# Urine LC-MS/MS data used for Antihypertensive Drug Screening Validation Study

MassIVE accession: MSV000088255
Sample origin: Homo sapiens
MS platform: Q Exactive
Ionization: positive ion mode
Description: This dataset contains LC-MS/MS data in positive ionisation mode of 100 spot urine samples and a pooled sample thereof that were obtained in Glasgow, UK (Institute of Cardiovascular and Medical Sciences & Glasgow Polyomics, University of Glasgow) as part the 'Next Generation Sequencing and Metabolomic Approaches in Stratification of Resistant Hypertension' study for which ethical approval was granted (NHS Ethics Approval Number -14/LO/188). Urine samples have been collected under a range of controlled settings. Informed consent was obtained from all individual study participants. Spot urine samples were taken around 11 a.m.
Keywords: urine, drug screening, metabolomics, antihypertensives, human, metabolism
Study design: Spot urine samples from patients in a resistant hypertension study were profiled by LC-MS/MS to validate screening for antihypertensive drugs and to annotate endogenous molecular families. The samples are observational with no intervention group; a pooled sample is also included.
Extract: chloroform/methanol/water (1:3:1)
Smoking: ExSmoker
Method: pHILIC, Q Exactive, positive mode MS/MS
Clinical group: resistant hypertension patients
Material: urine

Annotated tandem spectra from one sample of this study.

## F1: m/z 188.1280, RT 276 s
**intense, above 30% of base peak** 86.0597 [C4H8NO+]
**moderate, 5-30%** 57.0701 [C4H9+]	64.9275	69.0336 [C4H5O+]	87.0442 [C4H7O2+]	100.0755	104.0702 [C4H10NO2+ loss of C5H8O]	123.9647
**faint, below 5%** 85.0644 [C5H9O+]	115.0953
Interpretation: Level 3: C9H17NO3 | [M+H]+ | GABA-C5:0 or isomer | CCCCC(=O)NCCCC(=O)O

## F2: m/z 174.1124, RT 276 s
**intense, above 30% of base peak** 57.0701 [C4H9+]	72.0445 [C3H6NO+]	85.0651 [C5H9O+ loss of C3H7NO2]	86.0960	90.0548 [C3H8NO2+ loss of C5H8O]	100.0394	156.1017 [C8H14NO2+ loss of H2O]
**moderate, 5-30%** 53.0027	55.0183 [C3H3O+]	69.0700	72.0811	86.0596	114.0912 [C6H12NO+ loss of C2H4O2]	128.1066 [C7H14NO+ loss of CH2O2]	132.1012 [C6H14NO2+ loss of C2H2O]	174.1120 [C8H16NO3+ precursor]
Interpretation: Level 3: C8H15NO3 | [M+H]+ | CCCCC(=O)NCCC(=O)O or isomer The spectrum does not separate it from CCCCC(=O)NC(C)C(=O)O.

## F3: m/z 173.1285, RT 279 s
**intense, above 30% of base peak** 72.0811 [C4H10N+]	114.0912 [C6H12NO+ loss of C2H5NO]	131.1173 [C6H15N2O+ loss of C2H2O]
**moderate, 5-30%** 72.0446 [C3H6NO+]	173.1287 [C8H17N2O2+ precursor]
**faint, below 5%** 55.0544	60.0449	113.1072 [C6H13N2+ loss of C2H4O2]
Interpretation: N-(4-acetamidobutyl)acetamide, C8H16N2O2, [M+H]+, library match (level 2). SMILES CC(=O)NCCCCNC(C)=O
